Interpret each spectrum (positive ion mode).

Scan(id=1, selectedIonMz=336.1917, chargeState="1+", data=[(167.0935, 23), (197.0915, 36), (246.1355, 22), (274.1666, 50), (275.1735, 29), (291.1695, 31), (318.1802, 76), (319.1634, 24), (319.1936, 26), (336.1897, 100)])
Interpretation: C17H26N3O4+; most likely C17H25N3O4 as [M+H]+. No structure assigned. Retention time: 5.8 min.
Annotated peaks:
  m/z 167.0935 C9H13NO2+•
  m/z 197.0915 C9H13N2O3+
  m/z 246.1355 C14H18N2O2+•
  m/z 274.1666 C16H22N2O2+•
  m/z 275.1735 C16H23N2O2+ (loss of CH3NO2)
  m/z 291.1695 C16H23N2O3+ (loss of CH3NO)
  m/z 318.1802 C17H24N3O3+ (loss of H2O)
  m/z 319.1634 C17H23N2O4+ (loss of NH3)
  m/z 336.1897 precursor

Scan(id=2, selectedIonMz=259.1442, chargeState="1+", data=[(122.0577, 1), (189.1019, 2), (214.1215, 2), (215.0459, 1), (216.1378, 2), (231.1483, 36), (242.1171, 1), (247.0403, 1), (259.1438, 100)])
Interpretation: Tentative composition C15H19N2O2+. Retention time: 6.5 min.
Annotated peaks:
  m/z 189.1019 C11H13N2O+ (loss of C4H6O)
  m/z 214.1215 C14H16NO+ (loss of CH3NO)
  m/z 216.1378 C14H18NO+ (loss of HNCO)
  m/z 231.1483 C14H19N2O+ (loss of CO)
  m/z 242.1171 C15H16NO2+ (loss of NH3)
  m/z 259.1438 precursor

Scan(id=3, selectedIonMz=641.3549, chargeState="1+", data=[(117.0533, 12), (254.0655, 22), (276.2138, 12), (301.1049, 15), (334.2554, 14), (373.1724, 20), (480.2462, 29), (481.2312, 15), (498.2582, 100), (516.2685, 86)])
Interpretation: Unknown. Retention time: 6.0 min.

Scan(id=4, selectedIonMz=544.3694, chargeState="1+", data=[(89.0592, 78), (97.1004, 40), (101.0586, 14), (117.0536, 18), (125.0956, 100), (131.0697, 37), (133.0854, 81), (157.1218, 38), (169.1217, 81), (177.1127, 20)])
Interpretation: C25H54NO11+; most likely C25H50O11 as [M+NH4]+. No structure assigned. Retention time: 6.9 min.
Chance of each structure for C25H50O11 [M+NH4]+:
  COC(=O)CCCCCCCOCCOCCOCCOCCOCCOCCOCCOCCO (in silico) 13%
  not listed 87%
Annotated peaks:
  m/z 89.0592 C4H9O2+
  m/z 97.1004 C7H13+
  m/z 101.0586 C5H9O2+
  m/z 117.0536 C5H9O3+
  m/z 125.0956 C8H13O+
  m/z 131.0697 C6H11O3+
  m/z 133.0854 C6H13O3+
  m/z 157.1218 C9H17O2+
  m/z 169.1217 C10H17O2+

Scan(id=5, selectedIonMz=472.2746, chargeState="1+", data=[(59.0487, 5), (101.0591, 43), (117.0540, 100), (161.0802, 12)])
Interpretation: C20H42NO11+; most likely C20H38O11 as [M+NH4]+. No structure assigned. Retention time: 5.5 min.
Chance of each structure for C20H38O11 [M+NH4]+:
  CCOC(=O)CCOCCOCCOCCOCCOCCOCCOCC(=O)OC 9%
  COC(=O)COCCOCCOCCOCCOCCOCCOCCOCC(C)=O (in silico) 5%
  COC(=O)CCCOCCOCCOCCOCCOCCOCCOCC(=O)OC (in silico) 3%
  not listed 83%
Annotated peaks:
  m/z 59.0487 C3H7O+
  m/z 101.0591 C5H9O2+
  m/z 117.0540 C5H9O3+
  m/z 161.0802 C7H13O4+

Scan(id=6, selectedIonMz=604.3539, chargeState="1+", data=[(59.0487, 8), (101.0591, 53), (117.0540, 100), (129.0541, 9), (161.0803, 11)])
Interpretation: C26H54NO14+; most likely C26H50O14 as [M+NH4]+. No structure assigned. Retention time: 5.9 min.
Chance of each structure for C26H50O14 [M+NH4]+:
  COC(=O)CCOCCOCCOCCOCCOCCOCCOCCOCCOCCOCCC(=O)OC 12%
  CCOC(=O)CCOCCOCCOCCOCCOCCOCCOCCOCCOCCOCC(=O)OC 9%
  COC(=O)COCCOCCOCCOCCOCCOCCOCCOCCOCCOCCOCC1CO1 (in silico) 3%
  not listed 76%
Annotated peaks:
  m/z 59.0487 C3H7O+
  m/z 101.0591 C5H9O2+
  m/z 117.0540 C5H9O3+
  m/z 129.0541 C6H9O3+
  m/z 161.0803 C7H13O4+

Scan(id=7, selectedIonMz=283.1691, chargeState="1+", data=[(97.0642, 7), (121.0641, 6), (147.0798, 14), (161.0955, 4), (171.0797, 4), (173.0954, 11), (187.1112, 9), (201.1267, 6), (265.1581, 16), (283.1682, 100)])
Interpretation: Ion formula C19H23O2+; adduct and structure open. Likely class: Steroids and steroid derivatives. Retention time: 5.7 min.
Chance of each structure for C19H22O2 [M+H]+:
  CC12C=CC(=O)C=C1CCC1=C2CCC2(C)C(=O)CCC12 30%
  not listed 70%
Annotated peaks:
  m/z 97.0642 C6H9O+
  m/z 121.0641 C8H9O+
  m/z 147.0798 C10H11O+
  m/z 161.0955 C11H13O+
  m/z 171.0797 C12H11O+
  m/z 173.0954 C12H13O+
  m/z 187.1112 C13H15O+ (loss of C6H8O)
  m/z 201.1267 C14H17O+ (loss of C5H6O)
  m/z 265.1581 C19H21O+ (loss of H2O)
  m/z 283.1682 precursor

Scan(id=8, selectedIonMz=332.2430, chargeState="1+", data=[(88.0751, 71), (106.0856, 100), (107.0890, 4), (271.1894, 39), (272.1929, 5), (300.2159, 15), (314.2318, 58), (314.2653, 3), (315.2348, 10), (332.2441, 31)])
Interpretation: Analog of Lauryl diethanolamide (CCCCCCCCCCCC(=O)N(CCO)CCO); mass difference +43.9898, +CO2. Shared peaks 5, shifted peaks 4. So [M+H]+ of C17H33NO5. Most simply a carboxyl group added, position undetermined. Treat the relationship as a lead only. Retention time: 6.8 min.
Annotated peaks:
  m/z 88.0751 C4H10NO+
  m/z 106.0856 C4H12NO2+
  m/z 271.1894 C15H27O4+ (loss of C2H7NO)
  m/z 314.2318 C17H32NO4+ (loss of H2O)
  m/z 332.2441 precursor

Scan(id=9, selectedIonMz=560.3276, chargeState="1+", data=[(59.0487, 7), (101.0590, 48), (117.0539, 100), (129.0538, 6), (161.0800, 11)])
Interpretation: C24H50NO13+; most likely C24H46O13 as [M+NH4]+. No structure assigned. Likely class: Carboxylic acids and derivatives. Retention time: 5.8 min.
Chance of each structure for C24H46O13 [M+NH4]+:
  CCOC(=O)CCOCCOCCOCCOCCOCCOCCOCCOCCOCC(=O)OC 10%
  COC(=O)CCCOCCOCCOCCOCCOCCOCCOCCOCCOCC(=O)OC (in silico) 4%
  COC(=O)COCCOCCOCCOCCOCCOCCOCCOCCOCCOCC(C)=O (in silico) 3%
  not listed 83%
Annotated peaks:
  m/z 59.0487 C3H7O+
  m/z 101.0590 C5H9O2+
  m/z 117.0539 C5H9O3+
  m/z 129.0538 C6H9O3+
  m/z 161.0800 C7H13O4+

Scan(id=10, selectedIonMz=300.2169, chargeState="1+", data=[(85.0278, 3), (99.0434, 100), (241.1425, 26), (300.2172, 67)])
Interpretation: Ion formula C16H30NO4+; adduct and structure open. Retention time: 6.4 min.
Annotated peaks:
  m/z 99.0434 C5H7O2+
  m/z 241.1425 C13H21O4+ (loss of C3H9N)
  m/z 300.2172 precursor

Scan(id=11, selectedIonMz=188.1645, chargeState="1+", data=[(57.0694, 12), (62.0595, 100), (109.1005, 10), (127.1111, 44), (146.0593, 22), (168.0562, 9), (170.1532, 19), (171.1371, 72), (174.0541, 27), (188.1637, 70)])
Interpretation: Ion formula C10H22NO2+; adduct and structure open. Retention time: 5.7 min.
Annotated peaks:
  m/z 57.0694 C4H9+
  m/z 62.0595 C2H8NO+
  m/z 109.1005 C8H13+ (loss of C2H9NO2)
  m/z 127.1111 C8H15O+ (loss of C2H7NO)
  m/z 170.1532 C10H20NO+ (loss of H2O)
  m/z 171.1371 C10H19O2+ (loss of NH3)
  m/z 188.1637 precursor

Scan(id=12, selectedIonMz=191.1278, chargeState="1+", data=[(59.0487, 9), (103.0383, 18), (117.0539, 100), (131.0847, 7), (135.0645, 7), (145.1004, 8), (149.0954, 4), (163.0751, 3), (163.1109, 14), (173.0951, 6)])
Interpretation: C9H19O4+; most likely C9H18O4 as [M+H]+. No structure assigned. Retention time: 6.1 min.
Annotated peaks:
  m/z 59.0487 C3H7O+
  m/z 103.0383 C4H7O3+ (loss of C5H12O)
  m/z 117.0539 C5H9O3+ (loss of C4H10O)
  m/z 135.0645 C5H11O4+ (loss of C4H8)

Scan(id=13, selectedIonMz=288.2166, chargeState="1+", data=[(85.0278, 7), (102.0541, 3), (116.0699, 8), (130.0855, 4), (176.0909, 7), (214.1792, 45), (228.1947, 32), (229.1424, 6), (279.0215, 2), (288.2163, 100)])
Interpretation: Ion formula C15H30NO4+; adduct and structure open. Likely class: Carboxylic acids and derivatives. Retention time: 5.8 min.
Annotated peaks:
  m/z 85.0278 C4H5O2+
  m/z 102.0541 C4H8NO2+
  m/z 116.0699 C5H10NO2+
  m/z 130.0855 C6H12NO2+
  m/z 176.0909 C7H14NO4+
  m/z 214.1792 C12H24NO2+ (loss of C3H6O2)
  m/z 228.1947 C13H26NO2+ (loss of C2H4O2)
  m/z 229.1424 C12H21O4+ (loss of C3H9N)
  m/z 288.2163 precursor

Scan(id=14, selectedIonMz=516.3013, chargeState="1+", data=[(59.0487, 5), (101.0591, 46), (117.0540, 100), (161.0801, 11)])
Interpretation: C22H46NO12+; most likely C22H42O12 as [M+NH4]+. No structure assigned. Likely class: Carboxylic acids and derivatives. Retention time: 5.6 min.
Chance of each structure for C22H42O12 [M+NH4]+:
  CCOC(=O)CCOCCOCCOCCOCCOCCOCCOCCOCC(=O)OC 6%
  COC(=O)COCCOCCOCCOCCOCCOCCOCCOCCOCC(C)=O (in silico) 5%
  COC(=O)CCCOCCOCCOCCOCCOCCOCCOCCOCC(=O)OC (in silico) 3%
  not listed 86%
Annotated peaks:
  m/z 59.0487 C3H7O+
  m/z 101.0591 C5H9O2+
  m/z 117.0540 C5H9O3+
  m/z 161.0801 C7H13O4+

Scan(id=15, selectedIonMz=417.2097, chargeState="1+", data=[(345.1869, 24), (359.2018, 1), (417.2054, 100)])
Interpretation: C18H34NaO9+; most likely C18H34O9 as [M+Na]+. No structure assigned. This ion alone may not settle the call. Retention time: 6.4 min.
Annotated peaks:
  m/z 345.1869 C15H30NaO7+ (loss of C3H4O2)
  m/z 417.2054 precursor

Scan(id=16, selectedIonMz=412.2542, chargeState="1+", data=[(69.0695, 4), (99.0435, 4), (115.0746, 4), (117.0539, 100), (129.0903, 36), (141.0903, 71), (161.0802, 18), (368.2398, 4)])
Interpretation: C18H38NO9+; most likely C18H34O9 as [M+NH4]+. No structure assigned. Retention time: 6.3 min.
Annotated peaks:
  m/z 115.0746 C6H11O2+
  m/z 117.0539 C5H9O3+
  m/z 129.0903 C7H13O2+
  m/z 141.0903 C8H13O2+
  m/z 161.0802 C7H13O4+

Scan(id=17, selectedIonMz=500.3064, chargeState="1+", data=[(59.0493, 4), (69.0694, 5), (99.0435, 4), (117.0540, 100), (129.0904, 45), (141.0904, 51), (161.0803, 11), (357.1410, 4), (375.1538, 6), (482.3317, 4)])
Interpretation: C22H46NO11+; most likely C22H42O11 as [M+NH4]+. No structure assigned. Likely class: Carboxylic acids and derivatives. Retention time: 6.5 min.
Annotated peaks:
  m/z 69.0694 C5H9+
  m/z 99.0435 C5H7O2+
  m/z 117.0540 C5H9O3+
  m/z 129.0904 C7H13O2+
  m/z 141.0904 C8H13O2+
  m/z 161.0803 C7H13O4+

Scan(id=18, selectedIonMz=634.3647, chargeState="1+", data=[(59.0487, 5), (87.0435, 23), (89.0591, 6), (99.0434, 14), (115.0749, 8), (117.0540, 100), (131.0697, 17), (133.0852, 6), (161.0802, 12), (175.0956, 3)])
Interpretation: C27H56NO15+; most likely C27H52O15 as [M+NH4]+. No structure assigned. Retention time: 5.6 min.
Chance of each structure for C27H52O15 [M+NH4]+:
  COC(=O)CCOCCOCCOCCOCCOCCOCCOCCOCCOCCOCCOCCC(=O)O 23%
  COC(=O)CCOCCOCCOCCOCCOCCOCCOCCOCCOCCOCCOCC(=O)OC 20%
  CC(=O)OCCOCCOCCOCCOCCOCCOCCOCCOCCOCCOCCOCCC(=O)O 6%
  not listed 51%
Annotated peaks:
  m/z 59.0487 C3H7O+
  m/z 87.0435 C4H7O2+
  m/z 89.0591 C4H9O2+
  m/z 99.0434 C5H7O2+
  m/z 115.0749 C6H11O2+
  m/z 117.0540 C5H9O3+
  m/z 131.0697 C6H11O3+
  m/z 133.0852 C6H13O3+
  m/z 161.0802 C7H13O4+

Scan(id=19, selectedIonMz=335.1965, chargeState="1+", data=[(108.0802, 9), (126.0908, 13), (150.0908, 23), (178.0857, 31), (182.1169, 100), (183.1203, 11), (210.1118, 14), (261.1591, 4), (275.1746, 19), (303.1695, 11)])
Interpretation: C18H27N2O4+; most likely C18H26N2O4 as [M+H]+. No structure assigned. Retention time: 6.3 min.
Annotated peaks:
  m/z 108.0802 C7H10N+
  m/z 126.0908 C7H12NO+
  m/z 150.0908 C9H12NO+
  m/z 178.0857 C10H12NO2+
  m/z 182.1169 C10H16NO2+
  m/z 210.1118 C11H16NO3+
  m/z 261.1591 C15H21N2O2+ (loss of C3H6O2)
  m/z 275.1746 C16H23N2O2+ (loss of C2H4O2)
  m/z 303.1695 C17H23N2O3+ (loss of CH4O)

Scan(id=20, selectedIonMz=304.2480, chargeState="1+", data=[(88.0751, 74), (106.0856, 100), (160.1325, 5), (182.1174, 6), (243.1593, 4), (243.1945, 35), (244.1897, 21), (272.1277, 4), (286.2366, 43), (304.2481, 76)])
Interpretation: C16H34NO4+; most likely C16H33NO4 as [M+H]+. No structure assigned. Likely class: Fatty Acyls. Retention time: 5.7 min.
Chance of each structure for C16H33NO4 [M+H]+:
  O=C(CCCCCCCCCCCO)OCCNCCO (in silico) 6%
  O=C(CCCCCCCCCCCO)N(CCO)CCO (in silico) 6%
  not listed 88%
Annotated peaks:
  m/z 88.0751 C4H10NO+
  m/z 106.0856 C4H12NO2+
  m/z 160.1325 C8H18NO2+
  m/z 243.1945 C14H27O3+ (loss of C2H7NO)
  m/z 244.1897 C13H26NO3+ (loss of C3H8O)
  m/z 286.2366 C16H32NO3+ (loss of H2O)
  m/z 304.2481 precursor

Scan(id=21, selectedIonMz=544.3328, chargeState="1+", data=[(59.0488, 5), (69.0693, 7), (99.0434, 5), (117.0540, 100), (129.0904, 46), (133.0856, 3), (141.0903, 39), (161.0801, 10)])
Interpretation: C24H50NO12+; most likely C24H46O12 as [M+NH4]+. No structure assigned. Retention time: 6.6 min.
Annotated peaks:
  m/z 59.0488 C3H7O+
  m/z 69.0693 C5H9+
  m/z 99.0434 C5H7O2+
  m/z 117.0540 C5H9O3+
  m/z 129.0904 C7H13O2+
  m/z 141.0903 C8H13O2+
  m/z 161.0801 C7H13O4+

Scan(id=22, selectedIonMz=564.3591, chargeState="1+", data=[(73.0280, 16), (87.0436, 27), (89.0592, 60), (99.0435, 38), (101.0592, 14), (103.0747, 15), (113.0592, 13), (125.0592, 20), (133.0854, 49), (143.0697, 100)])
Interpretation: C24H54NO13+; most likely C24H50O13 as [M+NH4]+. No structure assigned. Likely class: Organooxygen compounds. Retention time: 5.4 min.
Chance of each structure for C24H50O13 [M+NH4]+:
  dodecaethylene glycol, OCCOCCOCCOCCOCCOCCOCCOCCOCCOCCOCCOCCO 20%
  not listed 80%
Annotated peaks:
  m/z 73.0280 C3H5O2+
  m/z 87.0436 C4H7O2+
  m/z 89.0592 C4H9O2+
  m/z 99.0435 C5H7O2+
  m/z 101.0592 C5H9O2+
  m/z 103.0747 C5H11O2+
  m/z 113.0592 C6H9O2+
  m/z 125.0592 C7H9O2+
  m/z 133.0854 C6H13O3+
  m/z 143.0697 C7H11O3+

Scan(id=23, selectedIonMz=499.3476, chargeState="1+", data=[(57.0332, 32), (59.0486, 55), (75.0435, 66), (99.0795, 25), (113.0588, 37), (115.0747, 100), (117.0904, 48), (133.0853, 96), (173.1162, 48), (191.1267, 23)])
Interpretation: C24H51O10+; most likely C24H50O10 as [M+H]+. No structure assigned. Retention time: 5.9 min.
Annotated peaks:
  m/z 57.0332 C3H5O+
  m/z 59.0486 C3H7O+
  m/z 75.0435 C3H7O2+
  m/z 99.0795 C6H11O+
  m/z 113.0588 C6H9O2+
  m/z 115.0747 C6H11O2+
  m/z 117.0904 C6H13O2+
  m/z 133.0853 C6H13O3+
  m/z 173.1162 C9H17O3+
  m/z 191.1267 C9H19O4+

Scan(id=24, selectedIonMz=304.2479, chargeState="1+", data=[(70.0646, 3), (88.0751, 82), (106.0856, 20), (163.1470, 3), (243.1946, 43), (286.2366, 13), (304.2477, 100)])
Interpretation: C16H34NO4+; most likely C16H33NO4 as [M+H]+. No structure assigned. Likely class: Fatty Acyls. Retention time: 6.0 min.
Chance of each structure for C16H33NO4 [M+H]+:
  O=C(CCCCCCCCCCCO)OCCNCCO (in silico) 6%
  O=C(CCCCCCCCCCCO)N(CCO)CCO (in silico) 6%
  not listed 88%
Annotated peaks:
  m/z 70.0646 C4H8N+
  m/z 88.0751 C4H10NO+
  m/z 106.0856 C4H12NO2+
  m/z 163.1470 C12H19+
  m/z 243.1946 C14H27O3+ (loss of C2H7NO)
  m/z 286.2366 C16H32NO3+ (loss of H2O)
  m/z 304.2477 precursor

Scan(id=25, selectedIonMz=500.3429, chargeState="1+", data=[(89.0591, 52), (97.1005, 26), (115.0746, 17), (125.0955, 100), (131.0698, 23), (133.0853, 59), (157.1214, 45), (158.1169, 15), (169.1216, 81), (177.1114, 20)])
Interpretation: C23H50NO10+; most likely C23H46O10 as [M+NH4]+. No structure assigned. Likely class: Fatty Acyls. Retention time: 6.8 min.
Chance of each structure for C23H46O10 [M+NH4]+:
  COC(=O)CCCCCCCOCCOCCOCCOCCOCCOCCOCCO (in silico) 15%
  not listed 85%
Annotated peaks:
  m/z 89.0591 C4H9O2+
  m/z 97.1005 C7H13+
  m/z 115.0746 C6H11O2+
  m/z 125.0955 C8H13O+
  m/z 131.0698 C6H11O3+
  m/z 133.0853 C6H13O3+
  m/z 157.1214 C9H17O2+
  m/z 158.1169 C8H16NO2+
  m/z 169.1216 C10H17O2+
  m/z 177.1114 C8H17O4+

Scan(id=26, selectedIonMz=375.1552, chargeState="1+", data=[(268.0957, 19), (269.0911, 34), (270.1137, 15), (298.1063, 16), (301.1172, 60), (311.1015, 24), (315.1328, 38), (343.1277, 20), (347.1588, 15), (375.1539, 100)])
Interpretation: C19H23N2O6+; most likely C19H22N2O6 as [M+H]+. No structure assigned. Retention time: 5.5 min.
Annotated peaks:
  m/z 268.0957 C16H14NO3+
  m/z 269.0911 C15H13N2O3+
  m/z 298.1063 C17H16NO4+ (loss of C2H7NO2)
  m/z 301.1172 C16H17N2O4+ (loss of C3H6O2)
  m/z 311.1015 C17H15N2O4+ (loss of C2H8O2)
  m/z 315.1328 C17H19N2O4+ (loss of C2H4O2)
  m/z 343.1277 C18H19N2O5+ (loss of CH4O)
  m/z 347.1588 C18H23N2O5+ (loss of CO)
  m/z 375.1539 precursor

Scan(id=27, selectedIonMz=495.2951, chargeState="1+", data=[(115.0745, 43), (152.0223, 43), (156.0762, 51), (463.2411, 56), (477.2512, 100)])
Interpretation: Unknown. Retention time: 6.6 min.

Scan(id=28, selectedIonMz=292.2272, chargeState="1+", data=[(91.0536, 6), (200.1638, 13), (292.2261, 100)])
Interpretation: C18H30NO2+; most likely C18H29NO2 as [M+H]+. No structure assigned. Retention time: 6.3 min.
Annotated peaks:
  m/z 91.0536 C7H7+
  m/z 200.1638 C11H22NO2+ (loss of C7H8)
  m/z 292.2261 precursor

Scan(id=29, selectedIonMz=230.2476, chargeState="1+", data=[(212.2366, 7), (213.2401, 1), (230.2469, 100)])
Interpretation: C14H32NO+; most likely C14H31NO as [M+H]+. No structure assigned. Retention time: 5.8 min.
Annotated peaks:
  m/z 212.2366 C14H30N+ (loss of H2O)
  m/z 230.2469 precursor

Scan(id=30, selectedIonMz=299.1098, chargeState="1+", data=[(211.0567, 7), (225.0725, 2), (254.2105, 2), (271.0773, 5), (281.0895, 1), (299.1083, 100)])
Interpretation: Triethyl citrate, CCOC(=O)CC(O)(CC(=O)OCC)C(=O)OCC; C12H20O7, [M+Na]+. No standard was run. Likely class: Carboxylic acids and derivatives. Retention time: 6.0 min.
Chance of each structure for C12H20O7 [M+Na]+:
  Triethyl citrate, CCOC(=O)CC(O)(CC(=O)OCC)C(=O)OCC 92%
  not listed 8%
Annotated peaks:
  m/z 211.0567 C8H12NaO5+ (loss of C4H8O2)
  m/z 225.0725 C9H14NaO5+ (loss of C3H6O2)
  m/z 271.0773 C10H16NaO7+ (loss of C2H4)
  m/z 299.1083 precursor

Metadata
Source given for the study: environmental samples
Acquired on: LTQ Orbitrap Elite
Run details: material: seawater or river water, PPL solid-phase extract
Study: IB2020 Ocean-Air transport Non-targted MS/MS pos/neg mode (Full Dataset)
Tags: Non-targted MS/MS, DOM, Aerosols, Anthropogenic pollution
